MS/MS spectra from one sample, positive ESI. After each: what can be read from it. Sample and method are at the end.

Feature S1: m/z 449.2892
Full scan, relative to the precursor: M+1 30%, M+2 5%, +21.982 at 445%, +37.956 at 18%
57.0700:10[C4H9+] 71.0856:9[C5H11+] 90.9767:4 108.0206:7 119.0128:10 135.0080:3 136.0156:24[C7H4O3+•] 151.0391:10[C8H7O3+] 179.0340:18[C9H7O4+] 207.0291:100[C10H7O5+] 225.0398:2 239.0553:3 449.2871:4[C26H41O6+ precursor]
ID: C26H41O6+; most likely C26H40O6 as [M+H]+. No structure assigned. (p = 0.97). RT 667 s. Energy setting: 60.
Structure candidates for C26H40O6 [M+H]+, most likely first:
  CCCCCCCCOC(=O)c1ccc(C(=O)OC)cc1C(=O)OCCCCCCCC (in silico) 0.06
  CCCCC(CC)COC(=O)c1ccc(C(=O)OC)cc1C(=O)OCC(CC)CCCC (in silico) 0.05
  none of these 0.89

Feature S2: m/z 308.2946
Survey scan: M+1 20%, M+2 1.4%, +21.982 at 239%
55.0545:66[C4H7+] 57.0701:17[C4H9+] 67.0543:98[C5H7+] 69.0700:94[C5H9+] 71.0854:9[C5H11+] 79.0543:38[C6H7+] 81.0700:100[C6H9+] 83.0856:50[C6H11+] 91.0542:23[C7H7+] 93.0701:29[C7H9+] 95.0856:82[C7H11+] 97.0650:12[C6H9O+] 97.1013:34[C7H13+] 100.0758:9[C5H10NO+] 105.0702:14[C8H9+] 107.0857:17[C8H11+] 109.1013:43[C8H13+] 111.0806:10[C7H11O+] 111.1170:11[C8H15+] 119.0859:9[C9H11+] 121.1013:16[C9H13+] 123.1170:15[C9H15+] 133.1015:16[C10H13+] 135.1167:12[C10H15+] 137.1328:9[C10H17+] 147.1167:10[C11H15+] 273.2573:11[C20H33+ (loss of H2O + NH3)] 291.2689:24[C20H35O+ (loss of NH3)]
ID: The ion is C20H38NO+. (p = 0.99). RT 650 s. Energy setting: 60.

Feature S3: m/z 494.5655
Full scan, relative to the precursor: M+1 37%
54.9489:2 54.9520:3 55.0545:1[C4H7+] 57.0701:10[C4H9+] 58.0653:10[C3H8N+] 71.0856:4[C5H11+] 85.1012:1[C6H13+] 242.2843:1[C16H36N+] 268.2995:1[C18H38N+] 270.3159:6[C18H40N+] 298.3467:1[C20H44N+] 494.5667:100[C34H72N+ precursor]
ID: The ion is C34H72N+. Class: Organonitrogen compounds. (p = 1.00). RT 656 s. Energy setting: 60.

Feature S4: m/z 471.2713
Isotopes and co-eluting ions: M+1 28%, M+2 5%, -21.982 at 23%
56.9647:4 57.0700:5[C4H9+] 90.9764:4 92.9357:4 134.1325:3 171.9350:4 205.0567:6 229.0114:9[C10H6NaO5+] 233.0498:4 247.0219:57[C10H8NaO6+] 359.1469:100[C18H24NaO6+] 416.5045:5 461.1275:4 471.2717:96[C26H40NaO6+ precursor]
ID: C26H40NaO6+; most likely C26H40O6 as [M+Na]+. No structure assigned. (p = 0.98). RT 667 s. Energy setting: 60.

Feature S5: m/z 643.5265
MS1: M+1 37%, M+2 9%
55.0545:6[C4H7+] 57.0336:3[C3H5O+] 57.0701:1[C4H9+] 60.0707:1 67.0543:7[C5H7+] 69.0700:8[C5H9+] 71.0855:2[C5H11+] 79.0542:4[C6H7+] 81.0700:4[C6H9+] 83.0857:4[C6H11+] 84.9598:1 93.0698:2[C7H9+] 93.9737:1 95.0857:5[C7H11+] 97.1014:3[C7H13+] 107.0857:1[C8H11+] 109.1012:2[C8H13+] 121.1013:2[C9H13+] 135.1172:3[C10H15+] 139.1226:1 157.9332:1 160.8802:1 305.2450:2[C18H34NaO2+] 309.9222:1 339.2901:27[C21H39O3+] 361.2722:7[C21H38NaO3+] 391.0188:1 643.5279:100[C39H72NaO5+ precursor]
ID: Tentative composition C39H72NaO5+. RT 786 s. Energy setting: 60.

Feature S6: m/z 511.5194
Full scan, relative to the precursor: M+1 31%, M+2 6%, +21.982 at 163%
57.0701:10[C4H9+] 69.0700:2 71.0856:3 74.0601:5[C3H8NO+] 88.0758:14[C4H10NO+] 102.0915:7[C5H12NO+] 256.2639:100[C16H34NO+]
ID: The ion is C32H67N2O2+. Class: Fatty Acyls. (p = 1.00). RT 639 s. Energy setting: 60.

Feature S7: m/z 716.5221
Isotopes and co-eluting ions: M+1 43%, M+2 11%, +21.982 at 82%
55.0544:15[C4H7+] 57.0701:41[C4H9+] 65.0386:6[C5H5+] 67.0543:100[C5H7+] 69.0699:25[C5H9+] 71.0856:27[C5H11+] 79.0543:32[C6H7+] 81.0699:90[C6H9+] 83.0856:19[C6H11+] 85.1012:17[C6H13+] 91.0543:16[C7H7+] 93.0700:20[C7H9+] 95.0491:6[C6H7O+] 95.0856:68[C7H11+] 97.1013:10[C7H13+] 105.0700:7[C8H9+] 107.0856:8[C8H11+] 109.1013:26[C8H13+] 121.1012:7[C9H13+] 123.1169:17[C9H15+] 133.1012:5[C10H13+] 135.1169:5[C10H15+] 137.1327:7[C10H17+] 239.2372:9[C16H31O+] 263.2372:9[C18H31O+] 306.2797:7[C20H36NO+] 313.2742:5[C19H37O3+] 575.5042:57[C37H67O4+]
ID: Level 3: PE 34:2 | C39H74NO8P | [M+H]+. RT 730 s. Energy setting: 60.

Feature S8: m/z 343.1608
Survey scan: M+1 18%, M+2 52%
55.0545:12[C4H7+] 65.0386:5[C5H5+] 67.0543:100[C5H7+] 69.0699:14[C5H9+] 79.0543:37[C6H7+] 81.0700:83[C6H9+] 83.0855:4[C6H11+] 91.0542:25[C7H7+] 93.0700:26[C7H9+] 95.0493:8[C6H7O+] 95.0856:52[C7H11+] 105.0450:6[C6H5N2+] 105.0699:13[C8H9+] 107.0858:11[C8H11+] 109.1014:13[C8H13+] 119.0857:5[C9H11+] 121.1013:8[C9H13+] 123.1170:8[C9H15+] 131.0857:7[C10H11+] 135.1169:7[C10H15+] 137.1331:8[C10H17+] 145.1014:5[C11H13+] 149.1326:4[C11H17+] 173.1329:4 277.2168:8 279.2328:15 341.1453:5 343.1619:21[C14H23N4O6+ precursor]
ID: Formula only (level 4): C14H22N4O6, [M+H]+. RT 649 s. Energy setting: 60.

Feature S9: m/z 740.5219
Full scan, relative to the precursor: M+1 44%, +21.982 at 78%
55.0545:13[C4H7+] 65.0387:6[C5H5+] 67.0543:100[C5H7+] 69.0699:19[C5H9+] 79.0543:39[C6H7+] 81.0700:82[C6H9+] 83.0856:8[C6H11+] 91.0543:21[C7H7+] 93.0700:24[C7H9+] 95.0492:7[C6H7O+] 95.0856:50[C7H11+] 97.1014:4[C7H13+] 105.0449:5 105.0701:9[C8H9+] 107.0856:10[C8H11+] 109.1014:15[C8H13+] 119.0858:6[C9H11+] 121.1013:8[C9H13+] 123.1169:10[C9H15+] 133.1013:6[C10H13+] 135.1171:5[C10H15+] 137.1325:4[C10H17+] 147.1172:4 161.1328:4 263.2375:9[C18H31O+] 306.2794:6[C20H36NO+] 337.2738:4[C21H37O3+] 599.5045:30[C39H67O4+]
ID: The ion is C41H75NO8P+. Class: Glycerophospholipids. (p = 0.99). RT 718 s. Energy setting: 60.

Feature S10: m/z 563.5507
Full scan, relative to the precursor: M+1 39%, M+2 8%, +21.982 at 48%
55.0544:36[C4H7+] 57.0701:42[C4H9+] 67.0542:30[C5H7+] 69.0699:100[C5H9+] 71.0856:23[C5H11+] 79.0543:21[C6H7+] 81.0699:38[C6H9+] 83.0855:62[C6H11+] 85.1012:9[C6H13+] 86.0601:14[C4H8NO+] 93.0699:23[C7H9+] 95.0856:36[C7H11+] 97.0649:19[C6H9O+] 97.1012:45[C7H13+] 100.0757:19[C5H10NO+] 107.0856:15[C8H11+] 109.1013:18[C8H13+] 111.0805:14[C7H11O+] 111.1169:20[C8H15+] 114.0914:19[C6H12NO+] 121.1012:19[C9H13+] 125.0962:9[C8H13O+] 128.1070:11[C7H14NO+] 135.1169:22[C10H15+] 149.1326:15[C11H17+] 247.2423:30[C18H31+] 265.2528:22[C18H33O+] 282.2795:45[C18H36NO+]
ID: The ion is C36H71N2O2+. (p = 1.00). RT 643 s. Energy setting: 60.

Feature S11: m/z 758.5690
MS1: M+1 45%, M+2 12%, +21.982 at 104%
60.0809:10[C3H10N+] 71.0730:15 86.0965:59[C5H12N+] 98.9842:24[H4O4P+] 104.1070:5[C5H14NO+] 125.0000:43[C2H6O4P+] 184.0736:100[C5H15NO4P+]
ID: PC 34:2, C42H80NO8P, [M+H]+; phosphatidylcholine by its class-specific fragments. RT 729 s. Energy setting: 60.

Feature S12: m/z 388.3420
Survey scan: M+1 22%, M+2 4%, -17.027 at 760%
55.0545:42[C4H7+] 57.0701:37[C4H9+] 58.0653:8 59.0493:15[C3H7O+] 71.0856:37[C5H11+] 83.0492:41[C5H7O+] 91.0543:34[C7H7+] 101.0598:98[C5H9O2+] 111.0442:60[C6H7O2+] 129.0547:100[C6H9O3+] 143.0701:6[C7H11O3+] 147.0653:72[C6H11O4+] 296.3337:5
ID: The ion is C22H46NO4+. (p = 1.00). RT 664 s. Energy setting: 60.

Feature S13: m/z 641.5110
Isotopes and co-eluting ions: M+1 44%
55.0544:7[C4H7+] 57.0335:2[C3H5O+] 57.0700:1[C4H9+] 67.0543:9[C5H7+] 69.0700:8[C5H9+] 79.0543:3[C6H7+] 81.0699:8[C6H9+] 83.0855:3[C6H11+] 90.9770:2 91.0542:1[C7H7+] 93.0699:3[C7H9+] 95.0858:5[C7H11+] 97.1012:3[C7H13+] 107.0856:1[C8H11+] 109.1017:1[C8H13+] 121.1014:2[C9H13+] 133.1015:2[C10H13+] 135.1171:1[C10H15+] 159.1642:1 237.9966:1 303.2307:4[C18H32NaO2+] 337.2733:11[C21H37O3+] 339.2896:19[C21H39O3+] 346.1339:1 359.2560:7[C21H36NaO3+] 361.2730:4[C23H37O3+] 463.5263:1 641.5125:100[C39H70NaO5+ precursor]
ID: C39H70NaO5+; most likely C39H70O5 as [M+Na]+. No structure assigned. (p = 0.95). RT 762 s. Energy setting: 60.

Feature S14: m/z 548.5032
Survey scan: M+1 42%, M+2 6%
57.0701:9[C4H9+] 71.0856:4 85.1011:2 107.0492:100[C7H7O+] 121.0649:5[C8H9O+] 147.0806:4[C10H11O+] 149.0598:34[C9H9O2+] 163.1118:11[C11H15O+] 167.0705:4[C9H11O3+] 193.0132:2 219.1749:3
ID: The ion is C35H66NO3+. Class: Fatty Acyls. (p = 0.99). RT 759 s. Energy setting: 60.

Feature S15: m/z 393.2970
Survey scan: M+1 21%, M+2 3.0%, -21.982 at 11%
57.0700:1[C4H9+] 59.8869:1 62.9816:1 65.0386:1 149.0235:5 150.0273:5 151.0286:3 232.9268:1 257.9765:2 281.1729:14[C14H26NaO4+] 393.2983:100[C22H42NaO4+ precursor]
ID: Neutral formula C22H42O4 ([M+Na]+); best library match Di(2-ethylhexyl) adipate, SMILES CCCCC(CC)COC(=O)CCCCC(=O)OCC(CC)CCCC. RT 749 s. Energy setting: 60.

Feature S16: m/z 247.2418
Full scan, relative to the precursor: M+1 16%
55.0543:27[C4H7+] 56.9649:26 57.0699:8[C4H9+] 67.0543:67[C5H7+] 69.0699:25[C5H9+] 74.0963:13 79.0543:85[C6H7+] 81.0700:87[C6H9+] 83.0858:13[C6H11+] 84.9597:35 90.9767:37 91.0543:45[C7H7+] 93.0701:100[C7H9+] 95.0494:22 95.0856:48[C7H11+] 105.0450:13 105.0704:16[C8H9+] 107.0855:48[C8H11+] 109.1015:20[C8H13+] 119.0863:12[C9H11+] 121.1012:53[C9H13+] 135.1168:53[C10H15+] 149.1326:32[C11H17+ (loss of C7H14)] 158.9297:8 163.1485:13[C12H19+ (loss of C6H12)] 177.1648:10[C13H21+ (loss of C5H10)] 191.1795:12[C14H23+ (loss of C4H8)] 247.2421:61[C18H31+ precursor]
ID: The ion is C18H31+. (p = 0.99). RT 645 s. Energy setting: 60.

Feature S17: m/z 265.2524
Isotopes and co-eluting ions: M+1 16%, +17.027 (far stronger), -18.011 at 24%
55.0545:57[C4H7+] 57.0701:21[C4H9+] 67.0543:63[C5H7+] 69.0700:100[C5H9+] 71.0856:10[C5H11+] 79.0543:38[C6H7+] 81.0700:69[C6H9+] 83.0492:5[C5H7O+] 83.0856:66[C6H11+] 91.0543:17[C7H7+] 93.0700:33[C7H9+] 95.0493:7[C6H7O+] 95.0856:57[C7H11+] 97.0650:12[C6H9O+] 97.1013:45[C7H13+] 98.9756:5 105.0448:6 107.0857:16[C8H11+] 109.1014:24[C8H13+] 111.0805:10[C7H11O+] 111.1170:16[C8H15+] 121.1013:23[C9H13+] 123.1171:9[C9H15+] 135.1169:29[C10H15+] 149.1327:13[C11H17+] 177.0911:8 247.2425:20[C18H31+ (loss of H2O)] 265.2530:38[C18H33O+ precursor]
ID: The ion is C18H33O+. Class: Fatty Acyls. (p = 1.00). RT 644 s. Energy setting: 60.

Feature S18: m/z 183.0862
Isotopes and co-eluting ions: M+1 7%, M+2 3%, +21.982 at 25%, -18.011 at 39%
55.0180:6[C3H3O+] 55.0545:9[C4H7+] 55.9346:13 56.9424:47 57.0336:16[C3H5O+] 61.0285:17[C2H5O2+] 69.0335:100[C4H5O+] 71.0493:7[C4H7O+] 72.9372:27 73.0285:6[C3H5O2+] 81.0336:9[C5H5O+] 83.0492:31[C5H7O+] 85.0285:27[C4H5O2+ (loss of C2H10O4)] 87.0441:8[C4H7O2+ (loss of C2H8O4)] 90.9477:21 99.0442:11[C5H7O2+ (loss of CH8O4)] 103.0391:6[C4H7O3+ (loss of C2H8O3)] 104.9634:9 111.0441:16[C6H7O2+ (loss of H8O4)] 113.9638:42 116.9664:5 118.9428:6 123.9644:7 129.0546:15[C6H9O3+ (loss of 3 H2O)] 131.9742:20 145.9984:5 159.9688:6 160.0140:8
ID: C6H15O6+; most likely C6H14O6 as [M+H]+. No structure assigned. (p = 0.96). RT 878 s. Energy setting: 60.
Structure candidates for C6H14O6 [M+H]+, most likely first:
  Mannitol, OCC(O)C(O)C(O)C(O)CO 0.44
  none of these 0.56

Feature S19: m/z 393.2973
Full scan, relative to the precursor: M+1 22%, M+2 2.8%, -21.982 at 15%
57.0700:1[C4H9+] 67.0343:1 91.0296:1 121.0284:2 149.0237:4 150.0267:4 151.0282:2 281.1728:11[C14H26NaO4+] 393.2979:100[C22H42NaO4+ precursor]
ID: Di(2-ethylhexyl) adipate, C22H42O4, [M+Na]+, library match (level 2). SMILES CCCCC(CC)COC(=O)CCCCC(=O)OCC(CC)CCCC. RT 670 s. Energy setting: 60.

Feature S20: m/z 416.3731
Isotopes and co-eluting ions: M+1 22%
56.9649:65 57.0701:100[C4H9+] 57.0729:49 60.0810:82 62.9426:55 71.0854:57[C5H11+] 129.0551:74[C6H9O3+] 161.9278:72
ID: The ion is C24H50NO4+. Class: Fatty Acyls. (p = 0.98). RT 664 s. Energy setting: 60.

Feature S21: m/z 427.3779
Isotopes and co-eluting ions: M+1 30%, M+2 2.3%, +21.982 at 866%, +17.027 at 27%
55.0545:19[C4H7+] 57.0701:46[C4H9+] 67.0543:12[C5H7+] 69.0699:48[C5H9+] 71.0856:43[C5H11+] 73.0649:2 79.0543:15[C6H7+] 81.0700:24[C6H9+] 83.0491:9[C5H7O+] 91.0542:4[C7H7+] 93.0700:29[C7H9+] 95.0856:16[C7H11+] 97.0650:12[C6H9O+] 97.1013:18[C7H13+] 101.0599:7[C5H9O2+] 107.0858:4[C8H11+] 111.0442:3 111.1169:6[C8H15+] 121.1013:34[C9H13+] 129.0549:4 131.0857:3 139.1119:56[C9H15O+] 147.0655:3 149.0962:5[C10H13O+] 157.1227:3 167.1070:4[C10H15O2+] 185.1174:8[C10H17O3+] 203.1280:100[C10H19O4+]
ID: C26H51O4+; most likely C26H50O4 as [M+H]+. No structure assigned. Class: Fatty Acyls. (p = 0.97). RT 690 s. Energy setting: 60.
Structure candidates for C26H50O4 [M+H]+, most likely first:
  bis (2ethylhexyl) sebacate, CCCCC(CC)COC(=O)CCCCCCCCC(=O)OCC(CC)CCCC 0.11
  Dioctyl sebacate, CCCCCCCCOC(=O)CCCCCCCCC(=O)OCCCCCCCC 0.08
  none of these 0.81

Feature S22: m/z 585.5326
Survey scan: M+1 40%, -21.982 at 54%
304.2617:100[C18H35NNaO+]
ID: The ion is C36H70N2NaO2+. This ion alone may not settle the call. (p = 0.98). RT 643 s. Energy setting: 60.

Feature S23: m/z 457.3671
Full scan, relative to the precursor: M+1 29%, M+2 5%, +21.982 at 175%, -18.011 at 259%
55.0545:12[C4H7+] 67.0543:39[C5H7+] 69.0699:23[C5H9+] 79.0543:36[C6H7+] 81.0699:58[C6H9+] 91.0543:38[C7H7+] 93.0700:60[C7H9+] 95.0856:100[C7H11+] 105.0700:42[C8H9+] 107.0856:73[C8H11+] 109.1013:40[C8H13+] 119.0857:52[C9H11+] 121.1013:46[C9H13+] 133.1012:28[C10H13+] 135.1169:23[C10H15+] 145.1010:10[C11H13+] 147.1168:17[C11H15+] 149.1326:15[C11H17+] 161.1326:16[C12H17+] 163.1483:41[C12H19+] 175.1486:11[C13H19+] 177.1642:13[C13H21+] 189.1640:21[C14H21+] 191.1796:24[C14H23+] 203.1798:32[C15H23+] 231.2109:13[C17H27+] 297.2574:11[C22H33+] 411.3624:50[C29H47O+ (loss of CH2O2)]
ID: C30H49O3+; most likely C30H48O3 as [M+H]+. No structure assigned. Class: Prenol lipids. (p = 0.92). RT 641 s. Energy setting: 60.

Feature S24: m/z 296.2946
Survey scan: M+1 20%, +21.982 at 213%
55.0545:48[C4H7+] 57.0701:48[C4H9+] 67.0543:30[C5H7+] 69.0700:100[C5H9+] 71.0856:28[C5H11+] 79.0543:18[C6H7+] 81.0700:38[C6H9+] 83.0856:64[C6H11+] 85.1012:10[C6H13+] 86.0601:14[C4H8NO+] 93.0700:21[C7H9+] 95.0856:31[C7H11+] 97.0649:20[C6H9O+] 97.1013:42[C7H13+] 100.0758:18[C5H10NO+] 107.0856:16[C8H11+] 109.1014:15[C8H13+] 111.0805:15[C7H11O+] 111.1170:18[C8H15+] 114.0915:15[C6H12NO+] 121.1013:22[C9H13+] 125.0963:9[C8H13O+] 128.1072:9[C7H14NO+] 135.1171:19[C10H15+] 149.1328:15[C11H17+] 261.2575:13[C19H33+ (loss of H2O + NH3)] 279.2683:10[C19H35O+ (loss of NH3)] 296.2956:20[C19H38NO+ precursor]
ID: The ion is C19H38NO+. Class: Fatty Acyls. (p = 1.00). RT 653 s. Energy setting: 60.

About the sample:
Organism or sample type: Cormus domestica
MS platform: Thermo Q Exactive Orbitrap
Material: fruit
Time: T1 (harvest ripening stage 1)
Method: positive mode, data-dependent top5 MS2
Extract: ethanol:water 4:1
Sample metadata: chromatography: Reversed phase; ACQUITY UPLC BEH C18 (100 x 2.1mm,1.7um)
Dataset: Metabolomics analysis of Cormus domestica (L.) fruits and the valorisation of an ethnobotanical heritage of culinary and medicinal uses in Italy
